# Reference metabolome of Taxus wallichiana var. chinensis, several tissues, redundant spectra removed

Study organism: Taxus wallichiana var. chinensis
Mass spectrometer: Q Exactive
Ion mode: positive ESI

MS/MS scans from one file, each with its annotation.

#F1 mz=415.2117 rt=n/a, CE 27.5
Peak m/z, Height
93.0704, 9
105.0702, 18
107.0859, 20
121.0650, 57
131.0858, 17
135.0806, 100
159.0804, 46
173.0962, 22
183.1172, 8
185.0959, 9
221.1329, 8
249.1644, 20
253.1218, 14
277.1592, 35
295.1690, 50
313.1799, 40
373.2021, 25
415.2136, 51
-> Ion formula C24H31O6+; adduct and structure open.
Assigned peaks: 93.0704 = C7H9+; 105.0702 = C8H9+; 107.0859 = C8H11+; 121.0650 = C8H9O+; 131.0858 = C10H11+; 135.0806 = C9H11O+; 159.0804 = C11H11O+; 173.0962 = C12H13O+; 183.1172 = C14H15+; 185.0959 = C13H13O+; 221.1329 = C17H17+ (C7H14O6 lost); 249.1644 = C19H21+ (C5H10O6 lost); 253.1218 = C17H17O2+ (C7H14O4 lost); 277.1592 = C20H21O+ (C4H10O5 lost); 295.1690 = C20H23O2+ (C4H8O4 lost); 313.1799 = C20H25O3+ (C4H6O3 lost); 373.2021 = C22H29O5+ (C2H2O lost); 415.2136 = precursor

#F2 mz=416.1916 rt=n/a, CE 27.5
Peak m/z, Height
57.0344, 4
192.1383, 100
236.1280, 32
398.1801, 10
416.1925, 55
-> Ion formula probably C19H30NO9+.
Assigned peaks: 57.0344 = C3H5O+; 192.1383 = C12H18NO+; 236.1280 = C13H18NO3+ (C6H12O6 lost); 416.1925 = precursor

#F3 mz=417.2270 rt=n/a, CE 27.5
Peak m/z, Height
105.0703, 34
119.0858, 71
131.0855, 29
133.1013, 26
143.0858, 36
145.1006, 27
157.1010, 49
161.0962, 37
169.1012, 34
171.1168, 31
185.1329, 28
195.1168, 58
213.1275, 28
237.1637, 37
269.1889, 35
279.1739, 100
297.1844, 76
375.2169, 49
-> Ion formula C24H33O6+; adduct and structure open.
Assigned peaks: 105.0703 = C8H9+; 119.0858 = C9H11+; 131.0855 = C10H11+; 133.1013 = C10H13+; 143.0858 = C11H11+; 145.1006 = C11H13+; 157.1010 = C12H13+; 161.0962 = C11H13O+; 169.1012 = C13H13+; 171.1168 = C13H15+; 185.1329 = C14H17+; 195.1168 = C15H15+; 213.1275 = C15H17O+; 237.1637 = C18H21+ (C6H12O6 lost); 279.1739 = C20H23O+ (C4H10O5 lost); 297.1844 = C20H25O2+ (C4H8O4 lost); 375.2169 = C22H31O5+ (C2H2O lost)

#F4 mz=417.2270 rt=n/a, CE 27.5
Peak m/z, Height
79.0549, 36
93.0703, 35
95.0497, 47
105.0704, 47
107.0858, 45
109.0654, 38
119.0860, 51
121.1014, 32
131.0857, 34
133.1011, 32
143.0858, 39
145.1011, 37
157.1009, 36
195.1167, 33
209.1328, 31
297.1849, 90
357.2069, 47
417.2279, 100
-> Ion formula C24H33O6+; adduct and structure open.
Assigned peaks: 79.0549 = C6H7+; 93.0703 = C7H9+; 95.0497 = C6H7O+; 105.0704 = C8H9+; 107.0858 = C8H11+; 109.0654 = C7H9O+; 119.0860 = C9H11+; 121.1014 = C9H13+; 131.0857 = C10H11+; 133.1011 = C10H13+; 143.0858 = C11H11+; 145.1011 = C11H13+; 157.1009 = C12H13+; 195.1167 = C15H15+; 209.1328 = C16H17+; 297.1849 = C20H25O2+ (C4H8O4 lost); 357.2069 = C22H29O4+ (C2H4O2 lost); 417.2279 = precursor

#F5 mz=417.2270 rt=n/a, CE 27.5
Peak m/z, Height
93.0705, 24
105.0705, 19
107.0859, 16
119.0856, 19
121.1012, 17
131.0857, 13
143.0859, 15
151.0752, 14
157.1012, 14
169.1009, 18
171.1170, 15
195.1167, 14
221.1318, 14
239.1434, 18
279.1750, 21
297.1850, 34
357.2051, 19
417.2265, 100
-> Ion formula C24H33O6+; adduct and structure open.
Assigned peaks: 93.0705 = C7H9+; 105.0705 = C8H9+; 107.0859 = C8H11+; 119.0856 = C9H11+; 121.1012 = C9H13+; 131.0857 = C10H11+; 143.0859 = C11H11+; 151.0752 = C9H11O2+; 157.1012 = C12H13+; 169.1009 = C13H13+; 171.1170 = C13H15+; 195.1167 = C15H15+; 221.1318 = C17H17+ (C7H16O6 lost); 239.1434 = C17H19O+ (C7H14O5 lost); 279.1750 = C20H23O+ (C4H10O5 lost); 297.1850 = C20H25O2+ (C4H8O4 lost); 417.2265 = precursor

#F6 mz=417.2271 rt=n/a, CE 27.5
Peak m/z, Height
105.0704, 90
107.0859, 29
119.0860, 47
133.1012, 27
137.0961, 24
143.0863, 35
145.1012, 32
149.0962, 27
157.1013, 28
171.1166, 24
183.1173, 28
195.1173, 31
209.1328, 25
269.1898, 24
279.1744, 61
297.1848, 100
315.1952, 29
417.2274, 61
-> Ion formula C24H33O6+; adduct and structure open.
Assigned peaks: 105.0704 = C8H9+; 107.0859 = C8H11+; 119.0860 = C9H11+; 133.1012 = C10H13+; 137.0961 = C9H13O+; 143.0863 = C11H11+; 145.1012 = C11H13+; 149.0962 = C10H13O+; 157.1013 = C12H13+; 171.1166 = C13H15+; 183.1173 = C14H15+; 195.1173 = C15H15+; 209.1328 = C16H17+; 269.1898 = C19H25O+ (C5H8O5 lost); 279.1744 = C20H23O+ (C4H10O5 lost); 297.1848 = C20H25O2+ (C4H8O4 lost); 315.1952 = C20H27O3+ (C4H6O3 lost); 417.2274 = precursor

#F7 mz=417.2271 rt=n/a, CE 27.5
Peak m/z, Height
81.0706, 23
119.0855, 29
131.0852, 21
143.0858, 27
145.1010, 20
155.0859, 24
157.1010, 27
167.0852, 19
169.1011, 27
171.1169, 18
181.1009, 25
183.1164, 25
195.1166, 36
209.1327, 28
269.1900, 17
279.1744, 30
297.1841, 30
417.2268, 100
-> Ion formula C24H33O6+; adduct and structure open.
Assigned peaks: 81.0706 = C6H9+; 119.0855 = C9H11+; 131.0852 = C10H11+; 143.0858 = C11H11+; 145.1010 = C11H13+; 155.0859 = C12H11+; 157.1010 = C12H13+; 167.0852 = C13H11+; 169.1011 = C13H13+; 171.1169 = C13H15+; 181.1009 = C14H13+; 183.1164 = C14H15+; 195.1166 = C15H15+; 209.1327 = C16H17+; 269.1900 = C19H25O+ (C5H8O5 lost); 279.1744 = C20H23O+ (C4H10O5 lost); 417.2268 = precursor

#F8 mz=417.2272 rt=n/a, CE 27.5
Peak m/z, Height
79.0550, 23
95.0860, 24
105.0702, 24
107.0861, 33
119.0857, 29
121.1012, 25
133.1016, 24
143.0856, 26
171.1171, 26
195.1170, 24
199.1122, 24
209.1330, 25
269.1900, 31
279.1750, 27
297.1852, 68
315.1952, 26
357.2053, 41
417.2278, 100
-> Ion formula C24H33O6+; adduct and structure open.
Assigned peaks: 79.0550 = C6H7+; 95.0860 = C7H11+; 105.0702 = C8H9+; 107.0861 = C8H11+; 119.0857 = C9H11+; 121.1012 = C9H13+; 133.1016 = C10H13+; 143.0856 = C11H11+; 171.1171 = C13H15+; 195.1170 = C15H15+; 199.1122 = C14H15O+; 209.1330 = C16H17+; 269.1900 = C19H25O+ (C5H8O5 lost); 279.1750 = C20H23O+ (C4H10O5 lost); 297.1852 = C20H25O2+ (C4H8O4 lost); 315.1952 = C20H27O3+ (C4H6O3 lost); 357.2053 = C22H29O4+ (C2H4O2 lost); 417.2278 = precursor

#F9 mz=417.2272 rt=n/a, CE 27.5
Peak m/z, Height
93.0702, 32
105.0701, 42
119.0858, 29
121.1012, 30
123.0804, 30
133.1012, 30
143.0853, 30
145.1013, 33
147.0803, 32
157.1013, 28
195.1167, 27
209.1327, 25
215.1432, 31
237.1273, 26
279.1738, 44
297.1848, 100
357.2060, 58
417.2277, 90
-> Ion formula C24H33O6+; adduct and structure open.
Assigned peaks: 93.0702 = C7H9+; 105.0701 = C8H9+; 119.0858 = C9H11+; 121.1012 = C9H13+; 123.0804 = C8H11O+; 133.1012 = C10H13+; 143.0853 = C11H11+; 145.1013 = C11H13+; 147.0803 = C10H11O+; 157.1013 = C12H13+; 195.1167 = C15H15+; 209.1327 = C16H17+; 215.1432 = C15H19O+; 237.1273 = C17H17O+ (C7H16O5 lost); 279.1738 = C20H23O+ (C4H10O5 lost); 297.1848 = C20H25O2+ (C4H8O4 lost); 357.2060 = C22H29O4+ (C2H4O2 lost); 417.2277 = precursor

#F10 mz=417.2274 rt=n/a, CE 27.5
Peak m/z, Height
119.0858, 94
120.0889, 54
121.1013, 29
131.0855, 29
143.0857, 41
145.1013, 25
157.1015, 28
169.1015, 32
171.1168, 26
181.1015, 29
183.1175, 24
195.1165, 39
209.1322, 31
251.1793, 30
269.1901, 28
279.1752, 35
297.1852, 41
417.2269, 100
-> Ion formula C24H33O6+; adduct and structure open.
Assigned peaks: 119.0858 = C9H11+; 121.1013 = C9H13+; 131.0855 = C10H11+; 143.0857 = C11H11+; 145.1013 = C11H13+; 157.1015 = C12H13+; 169.1015 = C13H13+; 171.1168 = C13H15+; 181.1015 = C14H13+; 183.1175 = C14H15+; 195.1165 = C15H15+; 209.1322 = C16H17+; 251.1793 = C19H23+ (C5H10O6 lost); 269.1901 = C19H25O+ (C5H8O5 lost); 279.1752 = C20H23O+ (C4H10O5 lost); 297.1852 = C20H25O2+ (C4H8O4 lost); 417.2269 = precursor

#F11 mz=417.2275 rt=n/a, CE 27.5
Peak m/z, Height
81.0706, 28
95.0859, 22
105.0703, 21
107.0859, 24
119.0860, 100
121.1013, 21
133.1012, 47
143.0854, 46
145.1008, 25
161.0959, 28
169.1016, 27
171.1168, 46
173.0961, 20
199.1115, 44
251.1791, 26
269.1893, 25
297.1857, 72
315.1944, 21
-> Ion formula C24H33O6+; adduct and structure open. Class: Prenol lipids.
Assigned peaks: 81.0706 = C6H9+; 95.0859 = C7H11+; 105.0703 = C8H9+; 107.0859 = C8H11+; 119.0860 = C9H11+; 121.1013 = C9H13+; 133.1012 = C10H13+; 143.0854 = C11H11+; 145.1008 = C11H13+; 161.0959 = C11H13O+; 169.1016 = C13H13+; 171.1168 = C13H15+; 173.0961 = C12H13O+; 199.1115 = C14H15O+; 251.1791 = C19H23+ (C5H10O6 lost); 269.1893 = C19H25O+ (C5H8O5 lost); 297.1857 = C20H25O2+ (C4H8O4 lost)

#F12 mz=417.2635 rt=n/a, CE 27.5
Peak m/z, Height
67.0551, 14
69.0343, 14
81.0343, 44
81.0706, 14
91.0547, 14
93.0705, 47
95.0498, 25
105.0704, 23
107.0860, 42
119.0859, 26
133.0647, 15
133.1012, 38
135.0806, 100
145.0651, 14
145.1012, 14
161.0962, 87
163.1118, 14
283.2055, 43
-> Ion formula C25H37O5+; adduct and structure open. Class: Prenol lipids.
Assigned peaks: 67.0551 = C5H7+; 69.0343 = C4H5O+; 81.0343 = C5H5O+; 81.0706 = C6H9+; 91.0547 = C7H7+; 93.0705 = C7H9+; 95.0498 = C6H7O+; 105.0704 = C8H9+; 107.0860 = C8H11+; 119.0859 = C9H11+; 133.0647 = C9H9O+; 133.1012 = C10H13+; 135.0806 = C9H11O+; 145.0651 = C10H9O+; 145.1012 = C11H13+; 161.0962 = C11H13O+; 163.1118 = C11H15O+; 283.2055 = C20H27O+ (C5H10O4 lost)

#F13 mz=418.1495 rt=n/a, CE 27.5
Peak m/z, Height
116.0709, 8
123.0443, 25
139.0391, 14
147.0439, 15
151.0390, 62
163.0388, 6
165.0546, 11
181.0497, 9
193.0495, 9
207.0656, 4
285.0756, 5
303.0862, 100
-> Ion formula C21H24NO8+; adduct and structure open.
Assigned peaks: 116.0709 = C5H10NO2+; 123.0443 = C7H7O2+; 139.0391 = C7H7O3+; 147.0439 = C9H7O2+; 151.0390 = C8H7O3+; 163.0388 = C9H7O3+; 165.0546 = C9H9O3+; 181.0497 = C9H9O4+; 193.0495 = C10H9O4+; 207.0656 = C11H11O4+; 285.0756 = C16H13O5+ (C5H11NO3 lost); 303.0862 = C16H15O6+ (C5H9NO2 lost)

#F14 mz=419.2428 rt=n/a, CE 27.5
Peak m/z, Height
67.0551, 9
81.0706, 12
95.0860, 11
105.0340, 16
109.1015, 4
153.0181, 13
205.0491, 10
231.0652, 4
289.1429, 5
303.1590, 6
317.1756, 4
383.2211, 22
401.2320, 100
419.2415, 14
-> Ion formula C24H35O6+; adduct and structure open.
Assigned peaks: 67.0551 = C5H7+; 81.0706 = C6H9+; 95.0860 = C7H11+; 105.0340 = C7H5O+; 109.1015 = C8H13+; 153.0181 = C7H5O4+; 205.0491 = C11H9O4+; 231.0652 = C13H11O4+ (C11H24O2 lost); 289.1429 = C17H21O4+ (C7H14O2 lost); 303.1590 = C18H23O4+ (C6H12O2 lost); 317.1756 = C19H25O4+ (C5H10O2 lost); 383.2211 = C24H31O4+ (2 H2O lost); 401.2320 = C24H33O5+ (H2O lost); 419.2415 = precursor

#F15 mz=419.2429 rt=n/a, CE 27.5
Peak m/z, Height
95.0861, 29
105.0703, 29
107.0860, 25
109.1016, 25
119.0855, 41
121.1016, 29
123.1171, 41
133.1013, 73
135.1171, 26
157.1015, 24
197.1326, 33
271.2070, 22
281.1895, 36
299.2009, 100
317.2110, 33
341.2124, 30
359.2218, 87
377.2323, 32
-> Ion formula C24H35O6+; adduct and structure open.
Assigned peaks: 95.0861 = C7H11+; 105.0703 = C8H9+; 107.0860 = C8H11+; 109.1016 = C8H13+; 119.0855 = C9H11+; 121.1016 = C9H13+; 123.1171 = C9H15+; 133.1013 = C10H13+; 135.1171 = C10H15+; 157.1015 = C12H13+; 197.1326 = C15H17+; 281.1895 = C20H25O+ (C4H10O5 lost); 299.2009 = C20H27O2+ (C4H8O4 lost); 317.2110 = C20H29O3+ (C4H6O3 lost); 341.2124 = C22H29O3+ (C2H6O3 lost); 359.2218 = C22H31O4+ (C2H4O2 lost); 377.2323 = C22H33O5+ (C2H2O lost)

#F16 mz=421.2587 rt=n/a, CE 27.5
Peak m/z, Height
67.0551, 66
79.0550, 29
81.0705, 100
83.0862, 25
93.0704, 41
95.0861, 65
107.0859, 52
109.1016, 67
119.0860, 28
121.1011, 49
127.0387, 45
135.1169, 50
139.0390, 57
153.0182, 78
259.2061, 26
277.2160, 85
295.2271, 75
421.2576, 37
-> Ion formula C24H37O6+; adduct and structure open.
Assigned peaks: 67.0551 = C5H7+; 79.0550 = C6H7+; 81.0705 = C6H9+; 83.0862 = C6H11+; 93.0704 = C7H9+; 95.0861 = C7H11+; 107.0859 = C8H11+; 109.1016 = C8H13+; 119.0860 = C9H11+; 121.1011 = C9H13+; 127.0387 = C6H7O3+; 135.1169 = C10H15+; 139.0390 = C7H7O3+; 153.0182 = C7H5O4+; 259.2061 = C18H27O+ (C6H10O5 lost); 277.2160 = C18H29O2+ (C6H8O4 lost); 295.2271 = C18H31O3+ (C6H6O3 lost); 421.2576 = precursor

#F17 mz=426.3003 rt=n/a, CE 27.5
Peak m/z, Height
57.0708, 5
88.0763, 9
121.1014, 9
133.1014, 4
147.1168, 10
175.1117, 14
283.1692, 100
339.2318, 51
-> Ion formula C27H40NO3+; adduct and structure open.
Assigned peaks: 57.0708 = C4H9+; 88.0763 = C4H10NO+; 121.1014 = C9H13+; 133.1014 = C10H13+; 147.1168 = C11H15+; 175.1117 = C12H15O+; 283.1692 = C19H23O2+ (C8H17NO lost); 339.2318 = C23H31O2+ (C4H9NO lost)

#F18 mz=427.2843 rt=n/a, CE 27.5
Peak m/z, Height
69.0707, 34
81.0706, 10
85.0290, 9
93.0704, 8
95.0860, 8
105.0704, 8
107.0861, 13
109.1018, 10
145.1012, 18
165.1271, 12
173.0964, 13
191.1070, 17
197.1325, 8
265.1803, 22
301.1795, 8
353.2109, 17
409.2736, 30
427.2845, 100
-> Ion formula C27H39O4+; adduct and structure open.
Assigned peaks: 69.0707 = C5H9+; 81.0706 = C6H9+; 85.0290 = C4H5O2+; 93.0704 = C7H9+; 95.0860 = C7H11+; 105.0704 = C8H9+; 107.0861 = C8H11+; 109.1018 = C8H13+; 145.1012 = C11H13+; 165.1271 = C11H17O+; 173.0964 = C12H13O+; 191.1070 = C12H15O2+; 197.1325 = C15H17+; 265.1803 = C16H25O3+ (C11H14O lost); 301.1795 = C19H25O3+ (C8H14O lost); 353.2109 = C23H29O3+ (C4H10O lost); 409.2736 = C27H37O3+ (H2O lost); 427.2845 = precursor

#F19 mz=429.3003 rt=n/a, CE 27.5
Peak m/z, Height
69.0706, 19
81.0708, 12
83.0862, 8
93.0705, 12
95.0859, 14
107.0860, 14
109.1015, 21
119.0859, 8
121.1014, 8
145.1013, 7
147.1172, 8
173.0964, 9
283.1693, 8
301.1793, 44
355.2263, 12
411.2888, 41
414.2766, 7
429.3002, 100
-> Ion formula C27H41O4+; adduct and structure open.
Assigned peaks: 69.0706 = C5H9+; 81.0708 = C6H9+; 83.0862 = C6H11+; 93.0705 = C7H9+; 95.0859 = C7H11+; 107.0860 = C8H11+; 109.1015 = C8H13+; 119.0859 = C9H11+; 121.1014 = C9H13+; 145.1013 = C11H13+; 147.1172 = C11H15+; 173.0964 = C12H13O+; 283.1693 = C19H23O2+ (C8H18O2 lost); 301.1793 = C19H25O3+ (C8H16O lost); 355.2263 = C23H31O3+ (C4H10O lost); 411.2888 = C27H39O3+ (H2O lost); 414.2766 = C26H38O4+•; 429.3002 = precursor

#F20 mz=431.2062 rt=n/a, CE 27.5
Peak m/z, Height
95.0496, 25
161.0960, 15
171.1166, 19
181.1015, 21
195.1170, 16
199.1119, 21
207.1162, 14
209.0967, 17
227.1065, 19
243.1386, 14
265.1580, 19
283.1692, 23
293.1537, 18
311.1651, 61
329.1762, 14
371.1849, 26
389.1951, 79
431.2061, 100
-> Ion formula C24H31O7+; adduct and structure open.
Assigned peaks: 95.0496 = C6H7O+; 161.0960 = C11H13O+; 171.1166 = C13H15+; 181.1015 = C14H13+; 195.1170 = C15H15+; 199.1119 = C14H15O+; 207.1162 = C16H15+; 209.0967 = C15H13O+; 227.1065 = C15H15O2+; 243.1386 = C16H19O2+ (C8H12O5 lost); 265.1580 = C19H21O+ (C5H10O6 lost); 283.1692 = C19H23O2+ (C5H8O5 lost); 293.1537 = C20H21O2+ (C4H10O5 lost); 311.1651 = C20H23O3+ (C4H8O4 lost); 371.1849 = C22H27O5+ (C2H4O2 lost); 389.1951 = C22H29O6+ (C2H2O lost); 431.2061 = precursor

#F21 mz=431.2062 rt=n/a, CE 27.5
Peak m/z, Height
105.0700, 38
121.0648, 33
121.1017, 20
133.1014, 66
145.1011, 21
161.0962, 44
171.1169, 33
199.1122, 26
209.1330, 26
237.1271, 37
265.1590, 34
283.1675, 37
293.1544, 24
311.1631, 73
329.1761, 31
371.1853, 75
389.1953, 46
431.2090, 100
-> Ion formula C24H31O7+; adduct and structure open.
Assigned peaks: 105.0700 = C8H9+; 121.0648 = C8H9O+; 121.1017 = C9H13+; 133.1014 = C10H13+; 145.1011 = C11H13+; 161.0962 = C11H13O+; 171.1169 = C13H15+; 199.1122 = C14H15O+; 209.1330 = C16H17+; 237.1271 = C17H17O+ (C7H14O6 lost); 265.1590 = C19H21O+ (C5H10O6 lost); 293.1544 = C20H21O2+ (C4H10O5 lost); 371.1853 = C22H27O5+ (C2H4O2 lost); 389.1953 = C22H29O6+ (C2H2O lost); 431.2090 = precursor

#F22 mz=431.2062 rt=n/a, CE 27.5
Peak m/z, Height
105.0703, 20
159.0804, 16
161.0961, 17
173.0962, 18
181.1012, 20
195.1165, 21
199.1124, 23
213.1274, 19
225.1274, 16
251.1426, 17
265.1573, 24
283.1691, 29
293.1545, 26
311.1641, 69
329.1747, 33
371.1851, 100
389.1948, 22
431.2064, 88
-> Ion formula C24H31O7+; adduct and structure open.
Assigned peaks: 105.0703 = C8H9+; 159.0804 = C11H11O+; 161.0961 = C11H13O+; 173.0962 = C12H13O+; 181.1012 = C14H13+; 195.1165 = C15H15+; 199.1124 = C14H15O+; 213.1274 = C15H17O+; 225.1274 = C16H17O+; 251.1426 = C18H19O+ (C6H12O6 lost); 283.1691 = C19H23O2+ (C5H8O5 lost); 293.1545 = C20H21O2+ (C4H10O5 lost); 311.1641 = C20H23O3+ (C4H8O4 lost); 329.1747 = C20H25O4+ (C4H6O3 lost); 371.1851 = C22H27O5+ (C2H4O2 lost); 431.2064 = precursor

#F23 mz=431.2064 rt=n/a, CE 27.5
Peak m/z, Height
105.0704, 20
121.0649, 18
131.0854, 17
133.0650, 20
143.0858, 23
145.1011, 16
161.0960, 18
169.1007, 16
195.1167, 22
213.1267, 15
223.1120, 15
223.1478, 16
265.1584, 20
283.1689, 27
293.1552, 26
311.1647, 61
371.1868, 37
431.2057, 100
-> Ion formula C24H31O7+; adduct and structure open.
Assigned peaks: 105.0704 = C8H9+; 121.0649 = C8H9O+; 131.0854 = C10H11+; 133.0650 = C9H9O+; 143.0858 = C11H11+; 145.1011 = C11H13+; 161.0960 = C11H13O+; 169.1007 = C13H13+; 195.1167 = C15H15+; 213.1267 = C15H17O+; 223.1120 = C16H15O+; 223.1478 = C17H19+; 265.1584 = C19H21O+ (C5H10O6 lost); 283.1689 = C19H23O2+ (C5H8O5 lost); 311.1647 = C20H23O3+ (C4H8O4 lost); 371.1868 = C22H27O5+ (C2H4O2 lost); 431.2057 = precursor

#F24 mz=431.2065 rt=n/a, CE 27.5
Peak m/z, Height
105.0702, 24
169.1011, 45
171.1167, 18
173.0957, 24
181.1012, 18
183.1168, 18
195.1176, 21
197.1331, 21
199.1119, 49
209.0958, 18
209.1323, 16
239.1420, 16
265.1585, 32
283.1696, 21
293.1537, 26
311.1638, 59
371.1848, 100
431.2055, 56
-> Ion formula C24H31O7+; adduct and structure open.
Assigned peaks: 105.0702 = C8H9+; 169.1011 = C13H13+; 171.1167 = C13H15+; 173.0957 = C12H13O+; 181.1012 = C14H13+; 183.1168 = C14H15+; 195.1176 = C15H15+; 197.1331 = C15H17+; 199.1119 = C14H15O+; 209.0958 = C15H13O+; 209.1323 = C16H17+; 265.1585 = C19H21O+ (C5H10O6 lost); 283.1696 = C19H23O2+ (C5H8O5 lost); 293.1537 = C20H21O2+ (C4H10O5 lost); 311.1638 = C20H23O3+ (C4H8O4 lost); 371.1848 = C22H27O5+ (C2H4O2 lost); 431.2055 = precursor

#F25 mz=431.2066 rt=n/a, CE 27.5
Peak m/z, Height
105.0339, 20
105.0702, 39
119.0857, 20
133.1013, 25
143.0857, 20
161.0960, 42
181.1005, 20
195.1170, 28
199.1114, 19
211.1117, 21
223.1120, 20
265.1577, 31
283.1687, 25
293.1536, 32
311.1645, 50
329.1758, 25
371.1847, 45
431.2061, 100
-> Ion formula C24H31O7+; adduct and structure open.
Assigned peaks: 105.0339 = C7H5O+; 105.0702 = C8H9+; 119.0857 = C9H11+; 133.1013 = C10H13+; 143.0857 = C11H11+; 161.0960 = C11H13O+; 181.1005 = C14H13+; 195.1170 = C15H15+; 199.1114 = C14H15O+; 211.1117 = C15H15O+; 223.1120 = C16H15O+; 283.1687 = C19H23O2+ (C5H8O5 lost); 293.1536 = C20H21O2+ (C4H10O5 lost); 311.1645 = C20H23O3+ (C4H8O4 lost); 329.1758 = C20H25O4+ (C4H6O3 lost); 371.1847 = C22H27O5+ (C2H4O2 lost); 431.2061 = precursor

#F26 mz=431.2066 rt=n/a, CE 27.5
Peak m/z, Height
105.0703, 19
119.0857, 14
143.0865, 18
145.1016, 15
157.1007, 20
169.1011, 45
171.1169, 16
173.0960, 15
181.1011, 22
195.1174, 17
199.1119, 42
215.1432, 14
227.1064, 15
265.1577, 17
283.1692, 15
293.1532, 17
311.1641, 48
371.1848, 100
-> Ion formula C24H31O7+; adduct and structure open.
Assigned peaks: 105.0703 = C8H9+; 119.0857 = C9H11+; 143.0865 = C11H11+; 145.1016 = C11H13+; 157.1007 = C12H13+; 169.1011 = C13H13+; 171.1169 = C13H15+; 173.0960 = C12H13O+; 181.1011 = C14H13+; 195.1174 = C15H15+; 199.1119 = C14H15O+; 215.1432 = C15H19O+; 227.1064 = C15H15O2+; 283.1692 = C19H23O2+ (C5H8O5 lost); 293.1532 = C20H21O2+ (C4H10O5 lost); 311.1641 = C20H23O3+ (C4H8O4 lost); 371.1848 = C22H27O5+ (C2H4O2 lost)

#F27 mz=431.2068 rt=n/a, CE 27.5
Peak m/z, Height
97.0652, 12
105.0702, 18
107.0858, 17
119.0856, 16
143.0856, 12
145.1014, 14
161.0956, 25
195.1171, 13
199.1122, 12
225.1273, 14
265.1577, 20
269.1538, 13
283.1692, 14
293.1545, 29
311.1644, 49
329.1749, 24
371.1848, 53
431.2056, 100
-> Ion formula C24H31O7+; adduct and structure open.
Assigned peaks: 97.0652 = C6H9O+; 105.0702 = C8H9+; 107.0858 = C8H11+; 119.0856 = C9H11+; 143.0856 = C11H11+; 145.1014 = C11H13+; 161.0956 = C11H13O+; 195.1171 = C15H15+; 199.1122 = C14H15O+; 225.1273 = C16H17O+; 269.1538 = C18H21O2+ (C6H10O5 lost); 283.1692 = C19H23O2+ (C5H8O5 lost); 293.1545 = C20H21O2+ (C4H10O5 lost); 311.1644 = C20H23O3+ (C4H8O4 lost); 329.1749 = C20H25O4+ (C4H6O3 lost); 371.1848 = C22H27O5+ (C2H4O2 lost); 431.2056 = precursor

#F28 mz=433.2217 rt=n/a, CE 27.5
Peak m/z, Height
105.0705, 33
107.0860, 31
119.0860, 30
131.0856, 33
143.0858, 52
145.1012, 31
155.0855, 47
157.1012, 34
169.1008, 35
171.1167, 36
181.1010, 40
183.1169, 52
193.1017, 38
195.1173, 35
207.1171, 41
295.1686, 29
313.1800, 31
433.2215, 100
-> Ion formula C24H33O7+; adduct and structure open.
Assigned peaks: 105.0705 = C8H9+; 107.0860 = C8H11+; 119.0860 = C9H11+; 131.0856 = C10H11+; 143.0858 = C11H11+; 145.1012 = C11H13+; 155.0855 = C12H11+; 157.1012 = C12H13+; 169.1008 = C13H13+; 171.1167 = C13H15+; 181.1010 = C14H13+; 183.1169 = C14H15+; 193.1017 = C15H13+; 195.1173 = C15H15+; 207.1171 = C16H15+; 295.1686 = C20H23O2+ (C4H10O5 lost); 313.1800 = C20H25O3+ (C4H8O4 lost); 433.2215 = precursor

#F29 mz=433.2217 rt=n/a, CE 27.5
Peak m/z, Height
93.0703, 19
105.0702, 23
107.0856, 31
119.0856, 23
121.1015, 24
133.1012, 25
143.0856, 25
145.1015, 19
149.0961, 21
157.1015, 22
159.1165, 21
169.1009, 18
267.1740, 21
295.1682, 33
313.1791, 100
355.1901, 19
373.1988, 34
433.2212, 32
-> Ion formula C24H33O7+; adduct and structure open.
Assigned peaks: 93.0703 = C7H9+; 105.0702 = C8H9+; 107.0856 = C8H11+; 119.0856 = C9H11+; 121.1015 = C9H13+; 133.1012 = C10H13+; 143.0856 = C11H11+; 145.1015 = C11H13+; 149.0961 = C10H13O+; 157.1015 = C12H13+; 159.1165 = C12H15+; 169.1009 = C13H13+; 267.1740 = C19H23O+ (C5H10O6 lost); 313.1791 = C20H25O3+ (C4H8O4 lost); 355.1901 = C22H27O4+ (C2H6O3 lost); 433.2212 = precursor
